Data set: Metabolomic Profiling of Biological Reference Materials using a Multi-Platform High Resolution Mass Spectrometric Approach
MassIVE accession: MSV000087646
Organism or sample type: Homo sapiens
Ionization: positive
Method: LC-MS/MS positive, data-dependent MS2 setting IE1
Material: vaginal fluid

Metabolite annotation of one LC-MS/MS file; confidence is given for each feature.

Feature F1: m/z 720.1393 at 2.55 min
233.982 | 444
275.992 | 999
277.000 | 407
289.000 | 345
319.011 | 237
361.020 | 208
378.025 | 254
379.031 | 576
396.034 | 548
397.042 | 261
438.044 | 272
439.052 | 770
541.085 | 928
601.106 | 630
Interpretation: No confident match or formula.

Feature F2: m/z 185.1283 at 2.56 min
58.065 | 205 C3H8N+ loss of C6H9NO2
67.054 | 115 C5H7+ loss of C4H10N2O2
71.060 | 23
72.064 | 23
84.081 | 999 C5H10N+ loss of C4H7NO2
85.065 | 221 C5H9O+ loss of C4H8N2O
98.078 | 77
126.054 | 24
126.091 | 37
128.107 | 60 C7H14NO+ loss of C2H3NO
154.114 | 72
167.118 | 53 C9H15N2O+ loss of H2O
176.123 | 31
185.129 | 672 precursor
Interpretation: The ion is C9H17N2O2+. (p = 1.00)

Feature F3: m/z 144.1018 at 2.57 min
56.050 | 146 C3H6N+ loss of C4H8O2
60.081 | 33 C3H10N+ loss of C4H4O2
70.065 | 63 C4H8N+ loss of C3H6O2
74.060 | 92 C3H8NO+ loss of C4H6O
84.044 | 350 C4H6NO+ loss of C3H8O
84.081 | 27 C5H10N+ loss of C2H4O2
85.028 | 23
85.065 | 56 C5H9O+ loss of C2H5NO
98.060 | 620 C5H8NO+ loss of C2H6O
98.096 | 189 C6H12N+ loss of CH2O2
102.055 | 202 C4H8NO2+ loss of C3H6
116.070 | 36 C5H10NO2+ loss of C2H4
126.055 | 35
144.102 | 999 precursor
Interpretation: The ion is C7H14NO2+. (p = 1.00)

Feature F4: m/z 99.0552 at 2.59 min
53.039 | 61
54.034 | 48 C3H4N+ loss of CH3NO
55.018 | 36 C3H3O+ loss of CH4N2
57.034 | 14 C3H5O+ loss of CH2N2
57.935 | 7
69.034 | 118
71.049 | 61
71.060 | 282 C3H7N2+ loss of CO
72.045 | 16 C3H6NO+ loss of HCN
81.034 | 31
81.070 | 12
82.029 | 129 C4H4NO+ loss of NH3
97.008 | 17
99.055 | 999 precursor
Interpretation: The ion is C4H7N2O+. (p = 1.00)

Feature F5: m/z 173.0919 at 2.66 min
70.065 | 168 C4H8N+ loss of C3H5NO3
116.071 | 999 C5H10NO2+ loss of C2H3NO
127.087 | 80 C6H11N2O+ loss of CH2O2
173.092 | 274 precursor
Interpretation: [M+H]+ of C7H12N2O3: Glycyl-L-proline, NCC(=O)N1CCCC1C(=O)O, or an isomer much like it. (p = 0.90).
Chance of each structure for C7H12N2O3 [M+H]+: 90% Glycyl-L-proline, NCC(=O)N1CCCC1C(=O)O; 10% none of these

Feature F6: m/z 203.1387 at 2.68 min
60.045 | 239 C2H6NO+ loss of C7H13NO2
70.065 | 95 C4H8N+ loss of C5H11NO3
84.081 | 26
98.096 | 32
100.076 | 202 C5H10NO+ loss of C4H9NO2
114.066 | 26
116.071 | 999 C5H10NO2+ loss of C4H9NO
126.091 | 24
143.118 | 49 C7H15N2O+ loss of C2H4O2
157.097 | 33
161.128 | 21
185.092 | 77
203.139 | 203 precursor
Interpretation: The ion is C9H19N2O3+. (p = 0.99)

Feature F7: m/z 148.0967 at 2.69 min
74.024 | 999 C2H4NO2+ loss of C4H10O
84.044 | 143 C4H6NO+ loss of C2H8O2
84.081 | 186 C5H10N+ loss of CH2O2 + H2O
85.048 | 65
85.084 | 306
89.048 | 21
102.055 | 55 C4H8NO2+ loss of C2H6O
102.091 | 73 C5H12NO+ loss of CH2O2
113.059 | 20
130.050 | 51
130.086 | 83 C6H12NO2+ loss of H2O
131.053 | 101
131.090 | 203
148.097 | 124 precursor
Interpretation: The ion is C6H14NO3+. (p = 1.00)

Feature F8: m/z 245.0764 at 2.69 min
70.065 | 223
84.081 | 47
120.044 | 55 C7H6NO+ loss of C2H7NO5
125.034 | 615 C5H5N2O2+ loss of C4H8O4
139.050 | 56 C6H7N2O2+ loss of C3H6O4
155.045 | 447 C6H7N2O3+ loss of C3H6O3
163.050 | 94 C8H7N2O2+ loss of CH6O4
166.050 | 80 C8H8NO3+ loss of CH5NO3
167.045 | 218 C7H7N2O3+ loss of C2H6O3
179.045 | 316 C8H7N2O3+ loss of CH6O3
185.056 | 46
191.045 | 692 C9H7N2O3+ loss of 3 H2O
209.055 | 999 C9H9N2O4+ loss of 2 H2O
245.077 | 463 precursor
Interpretation: [M+H]+, C9H12N2O6, OCC1OC(c2cnc(O)nc2O)C(O)C1O, Pseudouridine [level 2]

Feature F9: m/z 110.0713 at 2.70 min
55.018 | 17
55.029 | 84 C2H3N2+ loss of C3H5N
55.055 | 17
56.050 | 59 C3H6N+ loss of C2H2N2
56.965 | 16
67.042 | 16
81.045 | 46 C4H5N2+ loss of CH3N
82.036 | 44
82.040 | 25 C3H4N3+ loss of C2H4
82.053 | 17
82.065 | 107
83.060 | 464 C4H7N2+ loss of HCN
93.045 | 291 C5H5N2+ loss of NH3
110.071 | 999 precursor
Interpretation: The ion is C5H8N3+. (p = 1.00)

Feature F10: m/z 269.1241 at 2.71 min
86.096 | 24
110.071 | 497 C5H8N3+ histidine immonium
114.055 | 65 C5H8NO2+ from *C(=O)CCNC(C)=O
156.077 | 999 C6H10N3O2+ from *NC(Cc1cnc[nH]1)C(=O)O
166.061 | 20
210.087 | 23 C9H12N3O3+ from *CCC(=O)NC(Cc1cnc[nH]1)C(=O)O
223.119 | 85 C10H15N4O2+ loss of CH2O2
251.114 | 47 C11H15N4O3+ loss of H2O
251.150 | 46
269.125 | 243 precursor
Interpretation: Neutral formula C11H16N4O4 ([M+H]+); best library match N-Acetyl-L-carnosine, SMILES CC(=O)NCCC(=O)NC(Cc1cnc[nH]1)C(=O)O.

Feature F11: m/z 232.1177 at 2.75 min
72.081 | 205 C4H10N+ loss of C6H8O5
84.081 | 37
115.039 | 29
116.071 | 35
117.074 | 32
131.058 | 127
150.091 | 78 C9H12NO+ loss of CH6O4
168.102 | 245 C9H14NO2+ loss of CH2O2 + H2O
186.112 | 999 C9H16NO3+ loss of CH2O2
196.097 | 75 C10H14NO3+ loss of 2 H2O
197.063 | 35
204.123 | 214 C9H18NO4+ loss of CO
214.107 | 762 C10H16NO4+ loss of H2O
232.118 | 594 precursor
Interpretation: The ion is C10H18NO5+. (p = 0.99).
Chance of each structure: 8% CC(C)C(NCC(=O)C(O)C(O)CO)C(=O)O as [M+H-H2O]+; 5% CC(C)C(C(=O)O)N1CC(O)CC1C(=O)O as [M+H]+; 87% none of these

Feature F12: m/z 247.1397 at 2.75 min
70.065 | 42 C4H8N+ loss of C5H11N3O4
112.087 | 28 C5H10N3+ loss of C4H9NO4
113.071 | 29 C5H9N2O+ loss of C4H10N2O3
114.055 | 26
115.087 | 48 C5H11N2O+ loss of C4H8N2O3
116.071 | 37 C5H10NO2+ loss of C4H9N3O2
142.086 | 16 C7H12NO2+ loss of C2H7N3O2
158.092 | 21 C6H12N3O2+ loss of C3H7NO2
175.119 | 197 C6H15N4O2+ loss of C3H4O2
187.108 | 83 C8H15N2O3+ loss of CH4N2O
188.092 | 209 C8H14NO4+ loss of CH5N3
229.130 | 17 C9H17N4O3+ loss of H2O
230.113 | 29 C9H16N3O4+ loss of NH3
247.140 | 999 precursor
Interpretation: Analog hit: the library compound | CCC(=O)NC(CCCN=C(N)N)C(=O)O | [M+H]+ | delta +15.9949 | +O. That gives C9H18N4O4 ([M+H]+). Likely change: an extra oxygen (hydroxylated or oxidized form). The scaffold is a hypothesis.

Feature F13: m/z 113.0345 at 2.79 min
57.034 | 8
67.018 | 8
70.029 | 309 C3H4NO+ loss of HNCO
70.065 | 11
71.929 | 12
71.940 | 18
72.937 | 7
85.028 | 8
85.048 | 6
95.024 | 24 C4H3N2O+ loss of H2O
96.008 | 187 C4H2NO2+ loss of NH3
96.064 | 12
113.035 | 999 precursor
Interpretation: C4H4N2O2, seen as [M+H]+. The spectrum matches Uracil, O=c1cc[nH]c(=O)[nH]1 (MSI level 2).

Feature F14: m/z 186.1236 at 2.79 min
60.056 | 33
70.065 | 999 C4H8N+ loss of C4H8N2O2
71.069 | 28
72.081 | 87 C4H10N+ loss of C4H6N2O2
84.044 | 21
84.081 | 25
85.028 | 25
114.055 | 33
116.071 | 27
126.055 | 62 C6H8NO2+ loss of C2H8N2
142.098 | 42 C6H12N3O+ loss of C2H4O
158.093 | 44 C6H12N3O2+ loss of C2H4
175.119 | 232
Interpretation: Ion C8H16N3O2+, likely [M+H]+ of C8H15N3O2; structure open. (p = 0.93)

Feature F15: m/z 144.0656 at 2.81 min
60.045 | 157 C2H6NO+ loss of C4H4O2
60.056 | 40
70.065 | 73 C4H8N+ loss of C2H2O3
84.044 | 72 C4H6NO+ loss of C2H4O2
84.081 | 40
85.028 | 578 C4H5O2+ loss of C2H5NO
86.096 | 69
98.060 | 149 C5H8NO+ loss of CH2O2
98.096 | 369
102.055 | 46 C4H8NO2+ loss of C2H2O
116.071 | 48 C5H10NO2+ loss of CO
116.972 | 42
126.055 | 182 C6H8NO2+ loss of H2O
144.066 | 999 precursor
Interpretation: The ion is C6H10NO3+. May be an in-source fragment. (p = 1.00)

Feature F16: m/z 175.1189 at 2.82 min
60.056 | 481
70.065 | 423 C4H8N+ loss of C2H7N3O2
72.081 | 39 C4H10N+ loss of C2H5N3O2
112.087 | 41 C5H10N3+ loss of CH5NO2
114.103 | 12 C5H12N3+ loss of CH3NO2
115.086 | 15 C5H11N2O+ loss of CH4N2O
116.071 | 467 C5H10NO2+ from *CCCC(N)C(=O)O
130.098 | 173 C5H12N3O+ loss of CH3NO
157.108 | 38 C6H13N4O+ loss of H2O
158.092 | 182 C6H12N3O2+ loss of NH3
175.119 | 999 precursor
Interpretation: Arginine, C6H14N4O2, [M+H]+, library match (level 2). SMILES N=C(N)NCCCC(N)C(=O)O

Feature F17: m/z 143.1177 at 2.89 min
55.018 | 58 C3H3O+ loss of C4H12N2
55.055 | 65 C4H7+ loss of C3H8N2O
69.034 | 184 C4H5O+ loss of C3H10N2
72.081 | 999 C4H10N+ loss of C3H5NO
72.937 | 45
79.018 | 34
83.060 | 60 C4H7N2+ loss of C3H8O
97.028 | 139
113.964 | 44
114.966 | 43
116.966 | 84
125.023 | 119
132.976 | 41
143.118 | 49 precursor
Interpretation: The ion is C7H15N2O+. (p = 0.98)

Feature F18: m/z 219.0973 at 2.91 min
72.081 | 604 C4H10N+ loss of C4H5NO5
83.016 | 56
84.044 | 427 C4H6NO+ loss of C4H9NO4
90.055 | 154 C3H8NO2+ loss of C5H7NO3
120.065 | 69 C4H10NO3+ loss of C4H5NO2
130.050 | 999 C5H8NO3+ loss of C3H7NO2
147.077 | 57 C5H11N2O3+ loss of C3H4O2
148.060 | 72 C5H10NO4+ loss of C3H5NO
160.061 | 79 C6H10NO4+ loss of C2H5NO
173.093 | 75
184.061 | 389 C8H10NO4+ loss of H2O + NH3
201.087 | 68 C8H13N2O4+ loss of H2O
202.070 | 88 C8H12NO5+ loss of NH3
219.099 | 91 precursor
Interpretation: Ion C8H15N2O5+, likely [M+H]+ of C8H14N2O5; structure open. (p = 0.94).
Chance of each structure for C8H14N2O5 [M+H]+: 49% N-lactoylglutamine, CC(O)C(=O)NC(CCC(N)=O)C(=O)O; 51% none of these

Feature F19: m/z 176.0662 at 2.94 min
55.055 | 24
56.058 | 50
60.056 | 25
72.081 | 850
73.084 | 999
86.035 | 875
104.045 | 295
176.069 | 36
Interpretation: Unknown.

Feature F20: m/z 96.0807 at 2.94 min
53.039 | 56 C4H5+ loss of C2H5N
68.050 | 56 C4H6N+ loss of C2H4
69.070 | 29
79.054 | 876 C6H7+ loss of NH3
81.057 | 63
96.081 | 999 precursor
Interpretation: The ion is C6H10N+. (p = 1.00)
